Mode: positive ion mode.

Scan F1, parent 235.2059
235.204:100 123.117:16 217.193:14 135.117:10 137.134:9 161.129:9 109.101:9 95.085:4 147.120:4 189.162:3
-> Ion formula C16H27O+; adduct and structure open. Estimated probability 0.98. Eluted at 965 s.

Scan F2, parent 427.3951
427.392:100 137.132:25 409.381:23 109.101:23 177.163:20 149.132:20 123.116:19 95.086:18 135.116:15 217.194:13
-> Ion formula C30H51O+; adduct and structure open. Estimated probability 1.00. Eluted at 966 s.

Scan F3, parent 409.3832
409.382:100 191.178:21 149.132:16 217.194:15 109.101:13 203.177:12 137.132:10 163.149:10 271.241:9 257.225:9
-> Ion formula C30H49+; adduct and structure open. Estimated probability 1.00. Eluted at 964 s.

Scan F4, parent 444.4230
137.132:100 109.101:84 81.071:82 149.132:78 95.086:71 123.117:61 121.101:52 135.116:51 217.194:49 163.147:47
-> Ion formula C30H54NO+; adduct and structure open. Estimated probability 1.00. Eluted at 963 s.
Structure candidates, most likely first: 2,3-Oxidosqualene, CC(C)=CCCC(C)=CCCC(C)=CCCC=C(C)CCC=C(C)CCC1OC1(C)C as [M+NH4]+, p=0.26; CC(C)=CCCC(C)(O)C1CCC2(C)C1CCC1C3(C)CCC(N)C(C)(C)C3CCC12C as [M+H]+, p=0.04; other, p=0.70

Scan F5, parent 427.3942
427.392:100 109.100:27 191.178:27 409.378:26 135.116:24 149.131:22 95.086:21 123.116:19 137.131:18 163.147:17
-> Ion formula C30H51O+; adduct and structure open. Estimated probability 1.00. Eluted at 962 s.

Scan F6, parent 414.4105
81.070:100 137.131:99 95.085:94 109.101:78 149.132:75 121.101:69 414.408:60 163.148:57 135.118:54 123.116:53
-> Ion formula C29H52N+; adduct and structure open. Estimated probability 0.99. Eluted at 965 s.

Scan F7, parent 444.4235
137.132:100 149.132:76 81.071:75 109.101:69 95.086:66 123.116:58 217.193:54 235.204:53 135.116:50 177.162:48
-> C30H54NO+; most likely C30H50O as [M+NH4]+. No structure assigned. Estimated probability 0.92. Eluted at 961 s.
Structure candidates, most likely first: 2,3-Oxidosqualene, CC(C)=CCCC(C)=CCCC(C)=CCCC=C(C)CCC=C(C)CCC1OC1(C)C as [M+NH4]+, p=0.18; C=CC(C)(O)CCC=C(C)CCC=C(C)CCC=C(C)CCC=C(C)CCC=C(C)C as [M+NH4]+, p=0.04; 12-hydroxysqualene, CC(C)=CCCC(C)=CCCC(C)=CCC(O)C=C(C)CCC=C(C)CCC=C(C)C as [M+NH4]+, p=0.03; CC(C)=CCCC(C)(O)C1CCC2(C)C1CCC1C3(C)CCC(N)C(C)(C)C3CCC12C as [M+H]+, p=0.03; other, p=0.72

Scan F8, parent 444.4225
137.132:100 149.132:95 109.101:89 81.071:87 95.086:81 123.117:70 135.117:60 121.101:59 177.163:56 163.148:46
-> C30H54NO+; most likely C30H50O as [M+NH4]+. No structure assigned. Estimated probability 0.94. Eluted at 964 s.
Structure candidates, most likely first: 2,3-Oxidosqualene, CC(C)=CCCC(C)=CCCC(C)=CCCC=C(C)CCC=C(C)CCC1OC1(C)C as [M+NH4]+, p=0.18; C=CC(C)(O)CCC=C(C)CCC=C(C)CCC=C(C)CCC=C(C)CCC=C(C)C as [M+NH4]+, p=0.04; 12-hydroxysqualene, CC(C)=CCCC(C)=CCCC(C)=CCC(O)C=C(C)CCC=C(C)CCC=C(C)C as [M+NH4]+, p=0.03; CC(C)=CCCC(C)(O)C1CCC2(C)C1CCC1C3(C)CCC(N)C(C)(C)C3CCC12C as [M+H]+, p=0.03; other, p=0.72

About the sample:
Source: Euphorbia peplus
Acquired on: Maxis II q-TOF
Preparation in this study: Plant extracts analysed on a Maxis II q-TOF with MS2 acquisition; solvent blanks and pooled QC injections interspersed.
Title: Various plant parts
